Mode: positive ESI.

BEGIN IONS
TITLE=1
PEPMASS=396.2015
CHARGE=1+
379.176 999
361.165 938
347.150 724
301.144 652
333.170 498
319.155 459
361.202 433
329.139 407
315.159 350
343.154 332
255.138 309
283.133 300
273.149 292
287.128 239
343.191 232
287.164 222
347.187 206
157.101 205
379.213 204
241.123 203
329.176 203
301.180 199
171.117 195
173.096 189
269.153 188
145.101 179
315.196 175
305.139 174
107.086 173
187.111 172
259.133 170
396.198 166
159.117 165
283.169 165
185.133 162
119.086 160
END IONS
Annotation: Ion C20H30NO7+, likely [M+NH4]+ of C20H26O7; structure open. Estimated probability 0.96. tR 7.6 min.
Peaks: 107.086: C8H11+ | 119.086: C9H11+ | 145.101: C11H13+ | 157.101: C12H13+ | 159.117: C12H15+ | 171.117: C13H15+ | 173.096: C12H13O+ | 185.133: C14H17+ | 255.138: C17H19O2+ | 273.149: C17H21O3+ | 283.133: C18H19O3+ | 283.169: C19H23O2+ | 287.128: C17H19O4+ | 287.164: C18H23O3+ | 301.144: C18H21O4+ (loss of C2H9NO3) | 301.180: C19H25O3+ (loss of CH5NO4) | 305.139: C17H21O5+ (loss of C3H9NO2) | 315.159: C19H23O4+ (loss of CH7NO3) | 319.155: C18H23O5+ (loss of C2H7NO2) | 329.139: C19H21O5+ (loss of CH9NO2) | 333.170: C19H25O5+ (loss of CH5NO2) | 343.154: C20H23O5+ (loss of 2 H2O + NH3) | 347.150: C19H23O6+ (loss of CH7NO) | 361.165: C20H25O6+ (loss of H2O + NH3) | 379.176: C20H27O7+ (loss of NH3)

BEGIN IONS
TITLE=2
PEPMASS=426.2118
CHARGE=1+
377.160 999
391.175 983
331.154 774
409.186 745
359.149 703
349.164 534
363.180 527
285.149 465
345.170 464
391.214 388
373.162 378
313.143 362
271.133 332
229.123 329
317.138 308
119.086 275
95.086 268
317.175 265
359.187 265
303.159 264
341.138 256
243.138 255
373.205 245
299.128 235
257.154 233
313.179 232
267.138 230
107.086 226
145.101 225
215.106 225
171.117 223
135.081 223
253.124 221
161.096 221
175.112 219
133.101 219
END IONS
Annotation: Ion C21H32NO8+, likely [M+NH4]+ of C21H28O8; structure open. Estimated probability 0.97. tR 7.6 min.
Peaks: 95.086: C7H11+ | 107.086: C8H11+ | 119.086: C9H11+ | 135.081: C9H11O+ | 145.101: C11H13+ | 161.096: C11H13O+ | 171.117: C13H15+ | 175.112: C12H15O+ | 229.123: C15H17O2+ | 243.138: C16H19O2+ | 257.154: C17H21O2+ | 267.138: C18H19O2+ | 285.149: C18H21O3+ | 299.128: C18H19O4+ | 303.159: C18H23O4+ | 317.138: C18H21O5+ | 317.175: C19H25O4+ | 331.154: C19H23O5+ (loss of C2H9NO3) | 345.170: C20H25O5+ (loss of CH7NO3) | 363.180: C20H27O6+ (loss of CH5NO2) | 377.160: C20H25O7+ (loss of CH7NO) | 409.186: C21H29O8+ (loss of NH3)

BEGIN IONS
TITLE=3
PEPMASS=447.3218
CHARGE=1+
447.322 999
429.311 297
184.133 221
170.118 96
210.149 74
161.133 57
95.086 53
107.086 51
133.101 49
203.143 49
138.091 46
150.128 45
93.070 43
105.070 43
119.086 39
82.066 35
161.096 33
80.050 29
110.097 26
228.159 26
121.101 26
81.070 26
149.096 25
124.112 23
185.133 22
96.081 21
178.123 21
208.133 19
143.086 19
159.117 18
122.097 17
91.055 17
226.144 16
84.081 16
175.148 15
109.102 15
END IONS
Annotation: Ion formula C26H43N2O4+; adduct and structure open. Estimated probability 1.00. tR 7.6 min.
Peaks: 80.050: C5H6N+ | 81.070: C6H9+ | 82.066: C5H8N+ | 84.081: C5H10N+ | 91.055: C7H7+ | 93.070: C7H9+ | 95.086: C7H11+ | 96.081: C6H10N+ | 105.070: C8H9+ | 107.086: C8H11+ | 109.102: C8H13+ | 110.097: C7H12N+ | 119.086: C9H11+ | 121.101: C9H13+ | 122.097: C8H12N+ | 124.112: C8H14N+ | 138.091: C8H12NO+ | 143.086: C11H11+ | 149.096: C10H13O+ | 150.128: C10H16N+ | 159.117: C12H15+ | 161.096: C11H13O+ | 161.133: C12H17+ | 170.118: C9H16NO2+ | 175.148: C13H19+ | 178.123: C11H16NO+ | 184.133: C10H18NO2+ | 185.133: C14H17+ | 203.143: C14H19O+ | 208.133: C12H18NO2+ | 210.149: C12H20NO2+ | 226.144: C12H20NO3+ | 228.159: C12H22NO3+ | 429.311: C26H41N2O3+ (loss of H2O) | 447.322: C26H43N2O4+ (precursor)

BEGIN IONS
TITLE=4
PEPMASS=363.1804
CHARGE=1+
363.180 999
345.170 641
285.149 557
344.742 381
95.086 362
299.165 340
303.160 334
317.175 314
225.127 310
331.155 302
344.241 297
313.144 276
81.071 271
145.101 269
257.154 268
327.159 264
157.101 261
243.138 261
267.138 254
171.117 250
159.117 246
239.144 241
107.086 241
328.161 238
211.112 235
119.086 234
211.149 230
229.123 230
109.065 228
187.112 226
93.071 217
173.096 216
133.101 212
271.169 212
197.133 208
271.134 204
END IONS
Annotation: Ion C20H27O6+, likely [M+H]+ of C20H26O6; structure open. Estimated probability 0.94. tR 7.7 min.
Peaks: 81.071: C6H9+ | 93.071: C7H9+ | 95.086: C7H11+ | 107.086: C8H11+ | 109.065: C7H9O+ | 119.086: C9H11+ | 145.101: C11H13+ | 157.101: C12H13+ | 159.117: C12H15+ | 171.117: C13H15+ | 173.096: C12H13O+ | 187.112: C13H15O+ | 197.133: C15H17+ | 211.112: C15H15O+ | 211.149: C16H19+ | 225.127: C16H17O+ | 229.123: C15H17O2+ | 239.144: C17H19O+ | 243.138: C16H19O2+ | 257.154: C17H21O2+ | 267.138: C18H19O2+ (loss of C2H8O4) | 271.134: C17H19O3+ (loss of C3H8O3) | 285.149: C18H21O3+ (loss of C2H6O3) | 299.165: C19H23O3+ (loss of CH2O2 + H2O) | 303.160: C18H23O4+ (loss of C2H4O2) | 313.144: C19H21O4+ (loss of CH6O2) | 317.175: C19H25O4+ (loss of CH2O2) | 327.159: C20H23O4+ (loss of 2 H2O) | 331.155: C19H23O5+ (loss of CH4O) | 345.170: C20H25O5+ (loss of H2O) | 363.180: C20H27O6+ (precursor)

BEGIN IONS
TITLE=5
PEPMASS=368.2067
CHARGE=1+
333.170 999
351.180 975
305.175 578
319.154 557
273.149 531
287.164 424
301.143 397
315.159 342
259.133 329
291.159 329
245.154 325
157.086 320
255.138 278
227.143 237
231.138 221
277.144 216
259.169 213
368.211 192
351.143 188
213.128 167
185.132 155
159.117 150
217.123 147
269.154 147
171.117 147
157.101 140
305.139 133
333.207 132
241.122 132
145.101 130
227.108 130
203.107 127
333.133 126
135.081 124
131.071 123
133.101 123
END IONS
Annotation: Ion C19H30NO6+, likely [M+NH4]+ of C19H26O6; structure open. Estimated probability 0.98. tR 7.7 min.
Peaks: 131.071: C6H11O3+ | 135.081: C9H11O+ | 145.101: C11H13+ | 157.086: C8H13O3+ | 157.101: C12H13+ | 159.117: C12H15+ | 171.117: C13H15+ | 185.132: C14H17+ | 203.107: C13H15O2+ | 217.123: C14H17O2+ | 227.143: C16H19O+ | 231.138: C15H19O2+ | 245.154: C16H21O2+ | 255.138: C17H19O2+ | 259.133: C16H19O3+ | 259.169: C17H23O2+ | 269.154: C18H21O2+ (loss of CH9NO4) | 273.149: C17H21O3+ (loss of C2H9NO3) | 277.144: C16H21O4+ (loss of C3H9NO2) | 287.164: C18H23O3+ (loss of CH7NO3) | 291.159: C17H23O4+ (loss of C2H7NO2) | 305.139: C17H21O5+ (loss of C2H9NO) | 305.175: C18H25O4+ (loss of CH5NO2) | 315.159: C19H23O4+ (loss of 2 H2O + NH3) | 333.170: C19H25O5+ (loss of H2O + NH3) | 351.180: C19H27O6+ (loss of NH3) | 368.211: C19H30NO6+ (precursor)

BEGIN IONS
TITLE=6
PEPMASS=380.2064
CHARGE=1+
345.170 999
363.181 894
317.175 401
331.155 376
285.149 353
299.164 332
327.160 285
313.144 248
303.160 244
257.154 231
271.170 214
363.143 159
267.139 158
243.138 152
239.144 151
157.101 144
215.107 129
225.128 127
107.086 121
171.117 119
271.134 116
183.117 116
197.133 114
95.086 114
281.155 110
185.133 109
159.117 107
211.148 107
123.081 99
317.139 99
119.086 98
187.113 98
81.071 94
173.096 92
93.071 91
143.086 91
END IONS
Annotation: Ion C20H30NO6+, likely [M+NH4]+ of C20H26O6; structure open. Estimated probability 0.97. tR 7.7 min.
Peaks: 81.071: C6H9+ | 93.071: C7H9+ | 95.086: C7H11+ | 107.086: C8H11+ | 119.086: C9H11+ | 123.081: C8H11O+ | 143.086: C11H11+ | 157.101: C12H13+ | 159.117: C12H15+ | 171.117: C13H15+ | 173.096: C12H13O+ | 183.117: C14H15+ | 185.133: C14H17+ | 187.113: C13H15O+ | 197.133: C15H17+ | 211.148: C16H19+ | 215.107: C14H15O2+ | 239.144: C17H19O+ | 243.138: C16H19O2+ | 257.154: C17H21O2+ | 267.139: C18H19O2+ | 271.134: C17H19O3+ | 271.170: C18H23O2+ | 281.155: C19H21O2+ (loss of CH9NO4) | 285.149: C18H21O3+ (loss of C2H9NO3) | 299.164: C19H23O3+ (loss of CH7NO3) | 303.160: C18H23O4+ (loss of C2H7NO2) | 313.144: C19H21O4+ (loss of CH9NO2) | 317.139: C18H21O5+ (loss of C2H9NO) | 317.175: C19H25O4+ (loss of CH5NO2) | 327.160: C20H23O4+ (loss of 2 H2O + NH3) | 331.155: C19H23O5+ (loss of CH7NO) | 345.170: C20H25O5+ (loss of H2O + NH3) | 363.181: C20H27O6+ (loss of NH3)

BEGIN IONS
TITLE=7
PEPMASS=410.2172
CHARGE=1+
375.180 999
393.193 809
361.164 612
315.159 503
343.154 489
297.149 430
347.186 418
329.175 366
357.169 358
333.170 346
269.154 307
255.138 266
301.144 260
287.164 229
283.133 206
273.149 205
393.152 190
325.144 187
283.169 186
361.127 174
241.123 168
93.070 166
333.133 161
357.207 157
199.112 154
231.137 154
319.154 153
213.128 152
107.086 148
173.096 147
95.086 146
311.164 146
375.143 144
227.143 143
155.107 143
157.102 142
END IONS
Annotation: Ion C21H32NO7+, likely [M+NH4]+ of C21H28O7; structure open. Estimated probability 0.96. tR 7.7 min.
Peaks: 93.070: C7H9+ | 95.086: C7H11+ | 107.086: C8H11+ | 155.107: C9H15O2+ | 157.102: C12H13+ | 173.096: C12H13O+ | 199.112: C14H15O+ | 213.128: C15H17O+ | 227.143: C16H19O+ | 269.154: C18H21O2+ | 273.149: C17H21O3+ | 283.133: C18H19O3+ | 283.169: C19H23O2+ | 287.164: C18H23O3+ | 297.149: C19H21O3+ | 301.144: C18H21O4+ | 311.164: C20H23O3+ (loss of CH9NO4) | 315.159: C19H23O4+ (loss of C2H9NO3) | 319.154: C18H23O5+ (loss of C3H9NO2) | 325.144: C20H21O4+ (loss of CH11NO3) | 329.175: C20H25O4+ (loss of CH7NO3) | 333.170: C19H25O5+ (loss of C2H7NO2) | 343.154: C20H23O5+ (loss of CH9NO2) | 347.186: C20H27O5+ (loss of CH5NO2) | 361.164: C20H25O6+ (loss of CH7NO) | 375.180: C21H27O6+ (loss of H2O + NH3) | 393.193: C21H29O7+ (loss of NH3)

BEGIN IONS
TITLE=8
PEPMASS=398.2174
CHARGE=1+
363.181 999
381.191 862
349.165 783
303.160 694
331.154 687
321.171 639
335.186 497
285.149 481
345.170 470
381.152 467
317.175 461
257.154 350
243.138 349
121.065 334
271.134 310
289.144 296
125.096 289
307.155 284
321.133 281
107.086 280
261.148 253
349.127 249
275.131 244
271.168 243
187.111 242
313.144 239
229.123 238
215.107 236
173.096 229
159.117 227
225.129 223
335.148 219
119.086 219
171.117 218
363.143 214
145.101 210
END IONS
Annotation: Ion C20H32NO7+, likely [M+NH4]+ of C20H28O7; structure open. Estimated probability 0.95. tR 7.7 min.
Peaks: 107.086: C8H11+ | 119.086: C9H11+ | 121.065: C8H9O+ | 125.096: C8H13O+ | 145.101: C11H13+ | 159.117: C12H15+ | 171.117: C13H15+ | 173.096: C12H13O+ | 187.111: C13H15O+ | 215.107: C14H15O2+ | 257.154: C17H21O2+ | 271.134: C17H19O3+ | 285.149: C18H21O3+ | 289.144: C17H21O4+ | 303.160: C18H23O4+ (loss of C2H9NO3) | 307.155: C17H23O5+ (loss of C3H9NO2) | 313.144: C19H21O4+ (loss of CH11NO3) | 317.175: C19H25O4+ (loss of CH7NO3) | 321.133: C17H21O6+ (loss of C3H11NO) | 321.171: C18H25O5+ (loss of C2H7NO2) | 331.154: C19H23O5+ (loss of CH9NO2) | 335.186: C19H27O5+ (loss of CH5NO2) | 345.170: C20H25O5+ (loss of 2 H2O + NH3) | 349.165: C19H25O6+ (loss of CH7NO) | 363.181: C20H27O6+ (loss of H2O + NH3) | 381.191: C20H29O7+ (loss of NH3)

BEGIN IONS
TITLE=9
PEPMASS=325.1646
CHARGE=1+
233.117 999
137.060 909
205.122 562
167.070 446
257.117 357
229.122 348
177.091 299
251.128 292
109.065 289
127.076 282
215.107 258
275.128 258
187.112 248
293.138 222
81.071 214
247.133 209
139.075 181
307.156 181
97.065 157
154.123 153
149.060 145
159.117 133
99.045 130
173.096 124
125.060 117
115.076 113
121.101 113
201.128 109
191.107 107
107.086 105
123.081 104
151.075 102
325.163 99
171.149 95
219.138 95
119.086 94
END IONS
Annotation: Ion formula C17H25O6+; adduct and structure open. Estimated probability 1.00. tR 7.7 min.
Peaks: 81.071: C6H9+ | 97.065: C6H9O+ | 99.045: C5H7O2+ | 107.086: C8H11+ | 109.065: C7H9O+ | 115.076: C6H11O2+ | 119.086: C9H11+ | 121.101: C9H13+ | 123.081: C8H11O+ | 125.060: C7H9O2+ | 127.076: C7H11O2+ | 137.060: C8H9O2+ | 139.075: C8H11O2+ | 149.060: C9H9O2+ | 151.075: C9H11O2+ | 159.117: C12H15+ | 167.070: C9H11O3+ | 173.096: C12H13O+ | 177.091: C11H13O2+ | 187.112: C13H15O+ | 191.107: C12H15O2+ | 201.128: C14H17O+ | 205.122: C13H17O2+ | 215.107: C14H15O2+ | 219.138: C14H19O2+ | 229.122: C15H17O2+ (loss of C2H8O4) | 233.117: C14H17O3+ (loss of C3H8O3) | 257.117: C16H17O3+ (loss of CH8O3) | 275.128: C16H19O4+ (loss of CH6O2) | 293.138: C16H21O5+ (loss of CH4O) | 325.163: C17H25O6+ (precursor)

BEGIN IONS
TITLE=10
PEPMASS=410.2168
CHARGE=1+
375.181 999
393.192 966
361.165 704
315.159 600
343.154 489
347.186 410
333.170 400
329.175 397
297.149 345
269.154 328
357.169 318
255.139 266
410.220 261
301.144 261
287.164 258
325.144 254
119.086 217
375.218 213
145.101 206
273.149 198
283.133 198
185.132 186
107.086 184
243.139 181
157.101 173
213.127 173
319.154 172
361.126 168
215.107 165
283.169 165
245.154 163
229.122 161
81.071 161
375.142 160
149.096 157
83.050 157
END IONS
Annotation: Ion C21H32NO7+, likely [M+NH4]+ of C21H28O7; structure open. Estimated probability 0.94. tR 7.8 min.
Peaks: 81.071: C6H9+ | 83.050: C5H7O+ | 107.086: C8H11+ | 119.086: C9H11+ | 145.101: C11H13+ | 149.096: C10H13O+ | 157.101: C12H13+ | 213.127: C15H17O+ | 215.107: C14H15O2+ | 229.122: C15H17O2+ | 243.139: C16H19O2+ | 245.154: C16H21O2+ | 269.154: C18H21O2+ | 273.149: C17H21O3+ | 283.133: C18H19O3+ | 283.169: C19H23O2+ | 287.164: C18H23O3+ | 297.149: C19H21O3+ | 301.144: C18H21O4+ | 315.159: C19H23O4+ (loss of C2H9NO3) | 319.154: C18H23O5+ (loss of C3H9NO2) | 325.144: C20H21O4+ (loss of CH11NO3) | 329.175: C20H25O4+ (loss of CH7NO3) | 333.170: C19H25O5+ (loss of C2H7NO2) | 343.154: C20H23O5+ (loss of CH9NO2) | 347.186: C20H27O5+ (loss of CH5NO2) | 361.165: C20H25O6+ (loss of CH7NO) | 375.181: C21H27O6+ (loss of H2O + NH3) | 393.192: C21H29O7+ (loss of NH3) | 410.220: C21H32NO7+ (precursor)

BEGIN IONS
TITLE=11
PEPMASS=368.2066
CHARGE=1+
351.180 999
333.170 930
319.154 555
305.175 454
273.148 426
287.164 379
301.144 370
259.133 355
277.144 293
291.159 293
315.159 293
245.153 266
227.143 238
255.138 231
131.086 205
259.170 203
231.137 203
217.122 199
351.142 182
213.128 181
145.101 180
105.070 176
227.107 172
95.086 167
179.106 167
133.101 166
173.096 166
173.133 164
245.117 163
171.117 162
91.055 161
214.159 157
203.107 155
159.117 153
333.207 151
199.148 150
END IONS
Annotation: Ion C19H30NO6+, likely [M+NH4]+ of C19H26O6; structure open. Estimated probability 0.97. tR 7.9 min.
Peaks: 91.055: C7H7+ | 95.086: C7H11+ | 105.070: C8H9+ | 131.086: C10H11+ | 145.101: C11H13+ | 159.117: C12H15+ | 171.117: C13H15+ | 173.096: C12H13O+ | 173.133: C13H17+ | 179.106: C11H15O2+ | 199.148: C15H19+ | 203.107: C13H15O2+ | 214.159: C15H20N+ | 217.122: C14H17O2+ | 227.143: C16H19O+ | 259.133: C16H19O3+ | 259.170: C17H23O2+ | 273.148: C17H21O3+ (loss of C2H9NO3) | 277.144: C16H21O4+ (loss of C3H9NO2) | 287.164: C18H23O3+ (loss of CH7NO3) | 291.159: C17H23O4+ (loss of C2H7NO2) | 301.144: C18H21O4+ (loss of CH9NO2) | 305.175: C18H25O4+ (loss of CH5NO2) | 315.159: C19H23O4+ (loss of 2 H2O + NH3) | 319.154: C18H23O5+ (loss of CH7NO) | 333.170: C19H25O5+ (loss of H2O + NH3) | 351.180: C19H27O6+ (loss of NH3)

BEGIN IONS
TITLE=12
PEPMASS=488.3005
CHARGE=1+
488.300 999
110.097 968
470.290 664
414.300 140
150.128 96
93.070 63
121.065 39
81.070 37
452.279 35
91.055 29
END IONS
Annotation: Ion formula C28H42NO6+; adduct and structure open. Estimated probability 0.98. tR 7.9 min.
Peaks: 93.070: C7H9+ | 110.097: C7H12N+ | 150.128: C10H16N+ | 414.300: C26H40NO3+ (loss of C2H2O3) | 470.290: C28H40NO5+ (loss of H2O) | 488.300: C28H42NO6+ (precursor)

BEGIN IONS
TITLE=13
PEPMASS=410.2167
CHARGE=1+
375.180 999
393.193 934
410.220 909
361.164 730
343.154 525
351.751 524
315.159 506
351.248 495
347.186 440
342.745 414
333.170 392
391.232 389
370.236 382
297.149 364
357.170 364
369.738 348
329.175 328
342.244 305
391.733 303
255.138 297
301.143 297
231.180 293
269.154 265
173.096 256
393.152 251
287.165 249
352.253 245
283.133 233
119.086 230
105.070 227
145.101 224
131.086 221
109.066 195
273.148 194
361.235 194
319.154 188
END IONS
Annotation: Ion C21H32NO7+, likely [M+NH4]+ of C21H28O7; structure open. Estimated probability 0.98. tR 7.9 min.
Peaks: 105.070: C8H9+ | 109.066: C7H9O+ | 119.086: C9H11+ | 131.086: C10H11+ | 145.101: C11H13+ | 173.096: C12H13O+ | 269.154: C18H21O2+ | 283.133: C18H19O3+ | 287.165: C18H23O3+ | 297.149: C19H21O3+ | 301.143: C18H21O4+ | 315.159: C19H23O4+ (loss of C2H9NO3) | 319.154: C18H23O5+ (loss of C3H9NO2) | 329.175: C20H25O4+ (loss of CH7NO3) | 333.170: C19H25O5+ (loss of C2H7NO2) | 343.154: C20H23O5+ (loss of CH9NO2) | 347.186: C20H27O5+ (loss of CH5NO2) | 357.170: C21H25O5+ (loss of 2 H2O + NH3) | 375.180: C21H27O6+ (loss of H2O + NH3) | 393.193: C21H29O7+ (loss of NH3) | 410.220: C21H32NO7+ (precursor)

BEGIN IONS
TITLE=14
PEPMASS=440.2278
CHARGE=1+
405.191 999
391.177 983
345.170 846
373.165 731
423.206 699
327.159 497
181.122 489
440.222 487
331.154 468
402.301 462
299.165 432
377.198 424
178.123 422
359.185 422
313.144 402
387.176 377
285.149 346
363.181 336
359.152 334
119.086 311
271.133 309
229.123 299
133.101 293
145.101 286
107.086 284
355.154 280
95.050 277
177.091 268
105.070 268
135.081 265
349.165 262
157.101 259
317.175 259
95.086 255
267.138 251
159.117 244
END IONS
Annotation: Ion formula C22H34NO8+; adduct and structure open. Estimated probability 1.00. tR 8.0 min.
Peaks: 95.050: C6H7O+ | 95.086: C7H11+ | 105.070: C8H9+ | 107.086: C8H11+ | 119.086: C9H11+ | 135.081: C9H11O+ | 145.101: C11H13+ | 157.101: C12H13+ | 159.117: C12H15+ | 177.091: C11H13O2+ | 178.123: C11H16NO+ | 181.122: C11H17O2+ | 229.123: C15H17O2+ | 299.165: C19H23O3+ | 313.144: C19H21O4+ | 317.175: C19H25O4+ | 331.154: C19H23O5+ | 345.170: C20H25O5+ (loss of C2H9NO3) | 349.165: C19H25O6+ (loss of C3H9NO2) | 363.181: C20H27O6+ (loss of C2H7NO2) | 373.165: C21H25O6+ (loss of CH9NO2) | 377.198: C21H29O6+ (loss of CH5NO2) | 391.177: C21H27O7+ (loss of CH7NO) | 405.191: C22H29O7+ (loss of H2O + NH3)

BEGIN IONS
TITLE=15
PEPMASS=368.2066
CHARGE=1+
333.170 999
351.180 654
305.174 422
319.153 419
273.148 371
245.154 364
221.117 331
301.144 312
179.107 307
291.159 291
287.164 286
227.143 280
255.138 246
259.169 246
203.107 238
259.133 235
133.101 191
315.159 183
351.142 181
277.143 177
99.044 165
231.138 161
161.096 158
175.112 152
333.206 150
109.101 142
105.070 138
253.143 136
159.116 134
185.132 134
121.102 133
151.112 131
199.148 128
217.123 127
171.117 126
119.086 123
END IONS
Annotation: Ion C19H30NO6+, likely [M+NH4]+ of C19H26O6; structure open. Estimated probability 0.96. tR 8.0 min.
Peaks: 99.044: C5H7O2+ | 105.070: C8H9+ | 109.101: C8H13+ | 119.086: C9H11+ | 121.102: C9H13+ | 151.112: C10H15O+ | 159.116: C12H15+ | 161.096: C11H13O+ | 171.117: C13H15+ | 175.112: C12H15O+ | 179.107: C11H15O2+ | 185.132: C14H17+ | 199.148: C15H19+ | 203.107: C13H15O2+ | 217.123: C14H17O2+ | 221.117: C13H17O3+ | 227.143: C16H19O+ | 231.138: C15H19O2+ | 245.154: C16H21O2+ | 255.138: C17H19O2+ | 259.133: C16H19O3+ | 277.143: C16H21O4+ (loss of C3H9NO2) | 287.164: C18H23O3+ (loss of CH7NO3) | 301.144: C18H21O4+ (loss of CH9NO2) | 333.170: C19H25O5+ (loss of H2O + NH3) | 351.180: C19H27O6+ (loss of NH3)

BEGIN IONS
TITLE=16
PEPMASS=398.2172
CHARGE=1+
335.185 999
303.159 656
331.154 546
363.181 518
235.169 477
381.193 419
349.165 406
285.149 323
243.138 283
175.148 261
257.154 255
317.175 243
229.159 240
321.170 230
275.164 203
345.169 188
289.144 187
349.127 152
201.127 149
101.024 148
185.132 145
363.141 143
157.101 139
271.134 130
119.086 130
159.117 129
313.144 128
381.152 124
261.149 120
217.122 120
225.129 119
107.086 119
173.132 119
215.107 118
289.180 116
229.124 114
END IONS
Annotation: Ion C20H32NO7+, likely [M+NH4]+ of C20H28O7; structure open. Estimated probability 0.98. tR 8.0 min.
Peaks: 101.024: C4H5O3+ | 107.086: C8H11+ | 119.086: C9H11+ | 157.101: C12H13+ | 159.117: C12H15+ | 173.132: C13H17+ | 175.148: C13H19+ | 185.132: C14H17+ | 201.127: C14H17O+ | 215.107: C14H15O2+ | 229.159: C16H21O+ | 257.154: C17H21O2+ | 261.149: C16H21O3+ | 271.134: C17H19O3+ | 275.164: C17H23O3+ | 285.149: C18H21O3+ | 289.144: C17H21O4+ | 289.180: C18H25O3+ | 313.144: C19H21O4+ (loss of CH11NO3) | 317.175: C19H25O4+ (loss of CH7NO3) | 321.170: C18H25O5+ (loss of C2H7NO2) | 335.185: C19H27O5+ (loss of CH5NO2) | 349.165: C19H25O6+ (loss of CH7NO) | 363.181: C20H27O6+ (loss of H2O + NH3) | 381.193: C20H29O7+ (loss of NH3)

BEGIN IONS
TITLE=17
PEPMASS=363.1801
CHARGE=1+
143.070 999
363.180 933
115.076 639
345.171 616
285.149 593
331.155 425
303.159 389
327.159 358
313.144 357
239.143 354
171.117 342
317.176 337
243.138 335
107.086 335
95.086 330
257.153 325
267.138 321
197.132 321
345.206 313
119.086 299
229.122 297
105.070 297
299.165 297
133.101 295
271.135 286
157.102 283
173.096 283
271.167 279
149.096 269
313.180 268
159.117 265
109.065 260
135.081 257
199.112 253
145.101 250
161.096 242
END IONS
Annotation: Ion formula C20H27O6+; adduct and structure open. Estimated probability 1.00. tR 8.0 min.
Peaks: 95.086: C7H11+ | 105.070: C8H9+ | 107.086: C8H11+ | 109.065: C7H9O+ | 115.076: C6H11O2+ | 119.086: C9H11+ | 135.081: C9H11O+ | 143.070: C7H11O3+ | 145.101: C11H13+ | 149.096: C10H13O+ | 157.102: C12H13+ | 159.117: C12H15+ | 161.096: C11H13O+ | 171.117: C13H15+ | 173.096: C12H13O+ | 197.132: C15H17+ | 199.112: C14H15O+ | 239.143: C17H19O+ | 243.138: C16H19O2+ | 267.138: C18H19O2+ (loss of C2H8O4) | 285.149: C18H21O3+ (loss of C2H6O3) | 299.165: C19H23O3+ (loss of CH2O2 + H2O) | 303.159: C18H23O4+ (loss of C2H4O2) | 313.144: C19H21O4+ (loss of CH6O2) | 317.176: C19H25O4+ (loss of CH2O2) | 327.159: C20H23O4+ (loss of 2 H2O) | 331.155: C19H23O5+ (loss of CH4O) | 345.171: C20H25O5+ (loss of H2O) | 363.180: C20H27O6+ (precursor)

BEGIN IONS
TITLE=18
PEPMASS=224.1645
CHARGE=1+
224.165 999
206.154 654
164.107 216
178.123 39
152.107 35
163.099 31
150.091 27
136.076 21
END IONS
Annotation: Ion C13H22NO2+, likely [M+H]+ of C13H21NO2; structure open. Estimated probability 0.86. tR 8.0 min.
Peaks: 150.091: C9H12NO+ (loss of C4H10O) | 152.107: C9H14NO+ (loss of C4H8O) | 164.107: C10H14NO+ (loss of C3H8O) | 178.123: C11H16NO+ (loss of C2H6O) | 206.154: C13H20NO+ (loss of H2O) | 224.165: C13H22NO2+ (precursor)

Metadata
Source given for the study: environmental samples
Instrument: Q Exactive
Material: seawater dissolved organic matter
Extract: solid-phase extraction, PPL cartridge
Setting: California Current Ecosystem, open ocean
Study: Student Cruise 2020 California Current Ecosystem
